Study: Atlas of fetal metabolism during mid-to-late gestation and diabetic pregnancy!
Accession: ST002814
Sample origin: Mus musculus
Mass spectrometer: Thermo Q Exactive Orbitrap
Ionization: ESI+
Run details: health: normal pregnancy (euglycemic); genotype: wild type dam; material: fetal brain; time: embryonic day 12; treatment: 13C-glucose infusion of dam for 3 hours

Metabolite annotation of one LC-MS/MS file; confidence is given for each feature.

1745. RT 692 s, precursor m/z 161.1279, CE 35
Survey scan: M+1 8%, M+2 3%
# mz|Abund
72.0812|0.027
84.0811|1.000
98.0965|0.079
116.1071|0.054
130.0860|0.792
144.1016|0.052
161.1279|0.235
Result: Neutral formula C7H16N2O2 ([M+H]+); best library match N-Methyllysine, SMILES CNCCCCC(N)C(=O)O. Regioisomers cannot be ruled out by MS2. Class: Organic acids and derivatives > Carboxylic acids and derivatives.
Annotated peaks: 84.0811: C5H10N+; 98.0965: C6H12N+; 116.1071: C6H14NO+; 130.0860: C6H12NO2+; 144.1016: C7H14NO2+; 161.1279: precursor

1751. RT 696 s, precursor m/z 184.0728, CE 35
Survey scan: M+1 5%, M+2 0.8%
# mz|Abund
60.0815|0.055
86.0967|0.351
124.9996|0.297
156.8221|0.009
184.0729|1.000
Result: [M]+ of C5H15NO4P: Phosphocholine, C[N+](C)(C)CCOP(=O)([O-])O.
Possible structures for C5H14NO4P [M]+ (probability): Phosphocholine, C[N+](C)(C)CCOP(=O)([O-])O, p=96%; not listed, p=4%
Annotated peaks: 60.0815: C3H10N+ protonated trimethylamine; 86.0967: C5H12N+; 124.9996: C2H6O4P+; 184.0729: precursor

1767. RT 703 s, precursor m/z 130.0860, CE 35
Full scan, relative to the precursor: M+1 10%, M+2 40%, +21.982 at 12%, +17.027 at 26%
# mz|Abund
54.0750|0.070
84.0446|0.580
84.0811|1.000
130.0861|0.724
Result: Ion formula C6H12NO2+; adduct and structure open.
Annotated peaks: 84.0446: C4H6NO+; 84.0811: C5H10N+; 130.0861: precursor

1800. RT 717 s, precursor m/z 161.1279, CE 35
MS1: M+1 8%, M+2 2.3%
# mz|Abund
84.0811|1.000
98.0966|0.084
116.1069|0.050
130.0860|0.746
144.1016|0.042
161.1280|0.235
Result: [M+H]+ of N-Methyllysine (C7H16N2O2); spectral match. C(CCNC)CC(N)C(=O)O. (Carboxylic acids and derivatives).
Annotated peaks: 84.0811: C5H10N+; 98.0966: C6H12N+; 116.1069: C6H14NO+; 130.0860: C6H12NO2+; 144.1016: C7H14NO2+; 161.1280: precursor

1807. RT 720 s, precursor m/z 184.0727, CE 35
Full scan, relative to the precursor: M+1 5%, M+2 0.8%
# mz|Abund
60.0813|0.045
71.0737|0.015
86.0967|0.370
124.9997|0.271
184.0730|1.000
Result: [M]+ of C5H15NO4P: Phosphocholine, C[N+](C)(C)CCOP(=O)([O-])O.
Possible structures for C5H14NO4P [M]+ (probability): Phosphocholine, C[N+](C)(C)CCOP(=O)([O-])O, p=97%; not listed, p=3%
Annotated peaks: 60.0813: C3H10N+ protonated trimethylamine; 86.0967: C5H12N+; 124.9997: C2H6O4P+; 184.0730: precursor

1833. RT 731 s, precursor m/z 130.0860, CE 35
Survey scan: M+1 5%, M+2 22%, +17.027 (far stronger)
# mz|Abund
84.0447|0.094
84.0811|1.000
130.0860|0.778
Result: C6H12NO2+; most likely C6H11NO2 as [M+H]+. No structure assigned. Likely class: Carboxylic acids and derivatives.
Possible structures for C6H11NO2 [M+H]+ (probability): Pipecolic acid, O=C(O)C1CCCCN1, p=31%; not listed, p=69%
Annotated peaks: 84.0447: C4H6NO+; 84.0811: C5H10N+; 130.0860: precursor

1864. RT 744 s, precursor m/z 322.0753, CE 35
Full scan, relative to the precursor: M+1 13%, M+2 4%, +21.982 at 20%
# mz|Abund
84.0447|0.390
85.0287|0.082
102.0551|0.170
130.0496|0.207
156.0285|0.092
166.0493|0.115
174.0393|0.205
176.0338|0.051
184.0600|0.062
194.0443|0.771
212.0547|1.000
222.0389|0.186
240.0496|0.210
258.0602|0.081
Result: C11H16NO10+; most likely C11H15NO10 as [M+H]+. No structure assigned. Likely class: Carboxylic acids and derivatives.
Possible structures for C11H15NO10 [M+H]+ (probability): O=C(O)CCC(NC(=O)CC(O)(CC(=O)O)C(=O)O)C(=O)O, p=30%; O=C(O)CCC(NC(=O)C(O)(CC(=O)O)CC(=O)O)C(=O)O, p=23%; NC(CCC(=O)O)C(=O)OC(CC(=O)O)(CC(=O)O)C(=O)O, p=5%; not listed, p=42%
Annotated peaks: 84.0447: C4H6NO+; 85.0287: C4H5O2+; 102.0551: C4H8NO2+; 130.0496: C5H8NO3+; 156.0285: C6H6NO4+; 166.0493: C8H8NO3+; 174.0393: C6H8NO5+; 176.0338: C9H6NO3+; 184.0600: C8H10NO4+; 194.0443: C9H8NO4+; 212.0547: C9H10NO5+; 222.0389: C10H8NO5+; 240.0496: C10H10NO6+; 258.0602: C10H12NO7+

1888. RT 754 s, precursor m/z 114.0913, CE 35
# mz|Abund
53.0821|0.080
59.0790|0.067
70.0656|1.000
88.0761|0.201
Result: Ion formula C6H12NO+; adduct and structure open.
Possible structures for C6H11NO [M+H]+ (probability): 2,4,5-trimethyl-2,5-dihydro-1,3-oxazole, CC1=NC(C)OC1C, p=26%; not listed, p=74%
Annotated peaks: 70.0656: C4H8N+; 88.0761: C4H10NO+

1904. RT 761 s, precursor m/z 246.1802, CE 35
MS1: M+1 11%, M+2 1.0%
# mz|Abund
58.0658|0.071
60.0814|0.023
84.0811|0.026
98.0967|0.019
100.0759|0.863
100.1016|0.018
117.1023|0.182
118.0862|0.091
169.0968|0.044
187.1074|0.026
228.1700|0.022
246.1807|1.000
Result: C11H24N3O3+; most likely C11H24N3O3 as [M]+. No structure assigned. Likely class: Carboxylic acids and derivatives.
Possible structures for C11H24N3O3 [M]+ (probability): C[N+](C)(C)CC(=O)NCCCCC(N)C(=O)O, p=22%; C[N+](C)(C)CC(=O)NC(CCCCN)C(=O)O (in silico), p=12%; not listed, p=66%
Annotated peaks: 58.0658: C3H8N+; 100.0759: C5H10NO+; 117.1023: C5H13N2O+; 118.0862: C5H12NO2+; 169.0968: C8H13N2O2+; 246.1807: precursor

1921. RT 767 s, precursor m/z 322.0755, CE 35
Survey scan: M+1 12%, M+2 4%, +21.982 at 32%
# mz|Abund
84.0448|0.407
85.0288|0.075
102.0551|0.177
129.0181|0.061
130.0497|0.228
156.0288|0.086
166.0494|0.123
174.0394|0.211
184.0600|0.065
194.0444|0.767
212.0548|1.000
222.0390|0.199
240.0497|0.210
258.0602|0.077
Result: C11H16NO10+; most likely C11H15NO10 as [M+H]+. No structure assigned. Likely class: Carboxylic acids and derivatives.
Possible structures for C11H15NO10 [M+H]+ (probability): O=C(O)CCC(NC(=O)CC(O)(CC(=O)O)C(=O)O)C(=O)O, p=30%; O=C(O)CCC(NC(=O)C(O)(CC(=O)O)CC(=O)O)C(=O)O, p=23%; NC(CCC(=O)O)C(=O)OC(CC(=O)O)(CC(=O)O)C(=O)O, p=5%; not listed, p=42%
Annotated peaks: 84.0448: C4H6NO+; 85.0288: C4H5O2+; 102.0551: C4H8NO2+; 129.0181: C5H5O4+; 130.0497: C5H8NO3+; 156.0288: C6H6NO4+; 166.0494: C8H8NO3+; 174.0394: C6H8NO5+; 184.0600: C8H10NO4+; 194.0444: C9H8NO4+; 212.0548: C9H10NO5+; 222.0390: C10H8NO5+; 240.0497: C10H10NO6+; 258.0602: C10H12NO7+

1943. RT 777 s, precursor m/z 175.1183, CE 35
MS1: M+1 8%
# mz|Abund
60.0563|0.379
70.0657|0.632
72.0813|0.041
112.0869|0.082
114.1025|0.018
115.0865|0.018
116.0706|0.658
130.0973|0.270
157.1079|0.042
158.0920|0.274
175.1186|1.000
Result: Neutral formula C6H14N4O2 ([M+H]+); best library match Arginine, SMILES N=C(N)NCCCC(N)C(=O)O. Belongs to Organic acids and derivatives > Carboxylic acids and derivatives.
Annotated peaks: 70.0657: C4H8N+; 72.0813: C4H10N+; 112.0869: C5H10N3+; 114.1025: C5H12N3+; 115.0865: C5H11N2O+; 116.0706: C5H10NO2+ from *CCCC(N)C(=O)O; 130.0973: C5H12N3O+; 157.1079: C6H13N4O+; 158.0920: C6H12N3O2+; 175.1186: precursor

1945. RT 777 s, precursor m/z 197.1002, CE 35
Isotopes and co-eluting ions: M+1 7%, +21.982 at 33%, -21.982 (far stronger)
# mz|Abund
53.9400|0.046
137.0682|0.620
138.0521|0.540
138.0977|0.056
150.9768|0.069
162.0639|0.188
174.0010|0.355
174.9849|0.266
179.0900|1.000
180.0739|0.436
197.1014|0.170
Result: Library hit: Arginine; C6H14N4O2; [M+Na]+; N=C(N)NCCCC(N)C(=O)O. No standard was run, so an isomer is possible. Compound class: Organic acids and derivatives / Carboxylic acids and derivatives.
Annotated peaks: 137.0682: C5H10N2NaO+; 138.0521: C5H9NNaO2+; 179.0900: C6H12N4NaO+; 180.0739: C6H11N3NaO2+; 197.1014: precursor

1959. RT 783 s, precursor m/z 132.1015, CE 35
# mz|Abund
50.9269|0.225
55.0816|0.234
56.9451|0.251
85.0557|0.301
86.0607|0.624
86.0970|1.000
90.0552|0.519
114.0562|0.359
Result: Ion formula C6H14NO2+; adduct and structure open.
Possible structures for C6H13NO2 [M+H]+ (probability): 2-(propylamino)propanoic acid, CCCNC(C)C(=O)O, p=11%; Isoleucine, CCC(C)C(N)C(=O)O, p=4%; Leucine, CC(C)CC(N)C(=O)O, p=3%; not listed, p=82%
Annotated peaks: 86.0607: C4H8NO+; 86.0970: C5H12N+; 90.0552: C3H8NO2+

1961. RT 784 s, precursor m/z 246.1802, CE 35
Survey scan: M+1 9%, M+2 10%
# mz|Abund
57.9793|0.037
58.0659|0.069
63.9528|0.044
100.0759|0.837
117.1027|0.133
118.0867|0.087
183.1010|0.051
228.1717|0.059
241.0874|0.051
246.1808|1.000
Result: Ion formula C11H24N3O3+; adduct and structure open. Likely class: Carboxylic acids and derivatives.
Possible structures for C11H24N3O3 [M]+ (probability): C[N+](C)(C)CC(=O)NCCCCC(N)C(=O)O, p=22%; C[N+](C)(C)CC(=O)NC(CCCCN)C(=O)O (in silico), p=12%; not listed, p=66%
Annotated peaks: 58.0659: C3H8N+; 100.0759: C5H10NO+; 117.1027: C5H13N2O+; 118.0867: C5H12NO2+; 246.1808: precursor

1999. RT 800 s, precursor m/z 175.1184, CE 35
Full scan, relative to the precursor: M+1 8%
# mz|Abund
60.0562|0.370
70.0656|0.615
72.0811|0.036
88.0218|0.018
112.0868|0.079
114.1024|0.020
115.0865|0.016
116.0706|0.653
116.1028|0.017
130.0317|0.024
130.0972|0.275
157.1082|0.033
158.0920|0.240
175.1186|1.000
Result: [M+H]+ of Arginine (C6H14N4O2); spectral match. N=C(N)NCCCC(N)C(=O)O. Class: Organic acids and derivatives > Carboxylic acids and derivatives.
Annotated peaks: 70.0656: C4H8N+; 72.0811: C4H10N+; 112.0868: C5H10N3+; 114.1024: C5H12N3+; 115.0865: C5H11N2O+; 116.0706: C5H10NO2+ from *CCCC(N)C(=O)O; 130.0972: C5H12N3O+; 157.1082: C6H13N4O+; 158.0920: C6H12N3O2+; 175.1186: precursor

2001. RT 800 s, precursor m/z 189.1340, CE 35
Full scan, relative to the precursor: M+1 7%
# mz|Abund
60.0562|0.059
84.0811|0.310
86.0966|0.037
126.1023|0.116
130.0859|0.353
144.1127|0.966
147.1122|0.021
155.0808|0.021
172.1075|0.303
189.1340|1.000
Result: Putatively Homoarginine (C7H16N4O2, [M+H]+): N=C(N)NCCCCC(N)C(=O)O. Class: Carboxylic acids and derivatives.
Annotated peaks: 84.0811: C5H10N+; 86.0966: C5H12N+; 126.1023: C6H12N3+; 130.0859: C6H12NO2+ from *CCCCC(N)C(=O)O; 144.1127: C6H14N3O+; 147.1122: C6H15N2O2+; 172.1075: C7H14N3O2+; 189.1340: precursor

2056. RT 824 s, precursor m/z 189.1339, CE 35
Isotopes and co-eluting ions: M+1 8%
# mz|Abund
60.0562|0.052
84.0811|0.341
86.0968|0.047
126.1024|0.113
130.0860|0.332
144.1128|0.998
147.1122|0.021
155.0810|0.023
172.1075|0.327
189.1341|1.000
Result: Homoarginine, C7H16N4O2, [M+H]+, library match (level 2). SMILES N=C(N)NCCCCC(N)C(=O)O. (Carboxylic acids and derivatives).
Annotated peaks: 84.0811: C5H10N+; 86.0968: C5H12N+; 126.1024: C6H12N3+; 130.0860: C6H12NO2+ from *CCCCC(N)C(=O)O; 144.1128: C6H14N3O+; 147.1122: C6H15N2O2+; 172.1075: C7H14N3O2+; 189.1341: precursor

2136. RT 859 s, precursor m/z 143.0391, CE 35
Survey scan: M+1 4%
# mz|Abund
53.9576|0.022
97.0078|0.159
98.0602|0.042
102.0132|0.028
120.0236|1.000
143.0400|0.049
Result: No confident match or formula.

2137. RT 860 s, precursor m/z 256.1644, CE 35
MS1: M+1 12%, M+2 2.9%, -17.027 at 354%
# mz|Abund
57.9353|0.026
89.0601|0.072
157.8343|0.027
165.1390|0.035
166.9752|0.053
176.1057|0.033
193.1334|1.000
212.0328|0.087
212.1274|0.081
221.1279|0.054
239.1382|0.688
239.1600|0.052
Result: C12H22N3O3+; most likely C12H18N2O3 as [M+NH4]+. No structure assigned.
Annotated peaks: 193.1334: C11H17N2O+; 212.1274: C11H18NO3+; 221.1279: C12H17N2O2+; 239.1382: C12H19N2O3+

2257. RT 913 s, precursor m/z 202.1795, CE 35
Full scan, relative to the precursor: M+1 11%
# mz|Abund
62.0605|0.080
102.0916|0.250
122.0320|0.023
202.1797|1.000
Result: Ion formula C11H24NO2+; adduct and structure open.
Possible structures for C11H23NO2 [M+H]+ (probability): 4-Hydroxy-1-(2-hydroxyethyl)-2,2,6,6-tetramethylpiperidine, CC1(C)CC(O)CC(C)(C)N1CCO, p=46%; not listed, p=54%
Annotated peaks: 62.0605: C2H8NO+; 102.0916: C5H12NO+; 202.1797: precursor

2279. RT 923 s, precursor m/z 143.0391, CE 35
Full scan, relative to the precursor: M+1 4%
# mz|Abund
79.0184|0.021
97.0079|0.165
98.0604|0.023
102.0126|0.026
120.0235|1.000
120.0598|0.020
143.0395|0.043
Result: Unassigned.

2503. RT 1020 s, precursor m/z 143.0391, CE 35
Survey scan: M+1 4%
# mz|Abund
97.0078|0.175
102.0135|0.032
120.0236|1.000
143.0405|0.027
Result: No confident match or formula.

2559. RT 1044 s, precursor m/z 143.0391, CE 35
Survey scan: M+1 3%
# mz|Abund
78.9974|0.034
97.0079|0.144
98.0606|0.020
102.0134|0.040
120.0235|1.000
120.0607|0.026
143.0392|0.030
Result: Unknown.

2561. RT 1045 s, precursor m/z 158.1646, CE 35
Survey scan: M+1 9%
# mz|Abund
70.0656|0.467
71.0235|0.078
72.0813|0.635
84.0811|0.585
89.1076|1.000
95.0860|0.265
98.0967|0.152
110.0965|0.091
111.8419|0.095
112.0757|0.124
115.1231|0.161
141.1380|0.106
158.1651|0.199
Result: C8H20N3+; most likely C8H19N3 as [M+H]+. No structure assigned. Likely class: Organonitrogen compounds.
Possible structures for C8H19N3 [M+H]+ (probability): NCC=CCNCCCCN (in silico), p=15%; CNCCCNCC=CCN (in silico), p=3%; not listed, p=82%
Annotated peaks: 70.0656: C4H8N+; 72.0813: C4H10N+; 84.0811: C5H10N+; 89.1076: C4H13N2+; 98.0967: C6H12N+; 115.1231: C6H15N2+; 141.1380: C8H17N2+; 158.1651: precursor

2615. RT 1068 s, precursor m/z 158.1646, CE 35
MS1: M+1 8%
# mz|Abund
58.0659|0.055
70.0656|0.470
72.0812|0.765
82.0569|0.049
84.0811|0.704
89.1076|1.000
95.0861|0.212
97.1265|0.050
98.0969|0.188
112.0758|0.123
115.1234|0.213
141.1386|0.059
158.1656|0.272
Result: C8H20N3+; most likely C8H19N3 as [M+H]+. No structure assigned. Likely class: Organonitrogen compounds.
Possible structures for C8H19N3 [M+H]+ (probability): NCC=CCNCCCCN (in silico), p=15%; CNCCCNCC=CCN (in silico), p=3%; not listed, p=82%
Annotated peaks: 58.0659: C3H8N+; 70.0656: C4H8N+; 72.0812: C4H10N+; 84.0811: C5H10N+; 89.1076: C4H13N2+; 98.0969: C6H12N+; 115.1234: C6H15N2+; 141.1386: C8H17N2+; 158.1656: precursor

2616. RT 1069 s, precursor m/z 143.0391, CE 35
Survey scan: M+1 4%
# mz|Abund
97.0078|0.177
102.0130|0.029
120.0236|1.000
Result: Unassigned.

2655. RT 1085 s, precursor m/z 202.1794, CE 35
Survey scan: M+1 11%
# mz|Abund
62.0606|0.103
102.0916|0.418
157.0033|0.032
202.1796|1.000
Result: Ion formula C11H24NO2+; adduct and structure open.
Possible structures for C11H23NO2 [M+H]+ (probability): 4-Hydroxy-1-(2-hydroxyethyl)-2,2,6,6-tetramethylpiperidine, CC1(C)CC(O)CC(C)(C)N1CCO, p=35%; not listed, p=65%
Annotated peaks: 62.0606: C2H8NO+; 102.0916: C5H12NO+; 202.1796: precursor

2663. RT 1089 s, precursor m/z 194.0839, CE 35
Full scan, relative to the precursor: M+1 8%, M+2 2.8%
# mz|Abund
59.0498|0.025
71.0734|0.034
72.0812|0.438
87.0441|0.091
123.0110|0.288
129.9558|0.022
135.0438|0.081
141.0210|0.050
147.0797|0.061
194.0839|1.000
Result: Ion formula probably C7H16NO3S+.
Annotated peaks: 59.0498: C3H7O+; 72.0812: C4H10N+; 87.0441: C4H7O2+; 123.0110: C3H7O3S+; 194.0839: precursor

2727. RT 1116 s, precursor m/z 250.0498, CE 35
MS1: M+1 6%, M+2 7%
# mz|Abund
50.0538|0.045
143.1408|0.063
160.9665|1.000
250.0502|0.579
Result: Ion formula C7H17KNO4S+; adduct and structure open. This ion alone may not settle the call.
Annotated peaks: 160.9665: C3H6KO3S+; 250.0502: precursor

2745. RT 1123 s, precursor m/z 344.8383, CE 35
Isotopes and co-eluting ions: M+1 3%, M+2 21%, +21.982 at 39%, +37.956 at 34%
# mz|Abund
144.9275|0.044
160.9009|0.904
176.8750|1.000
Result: No annotation.
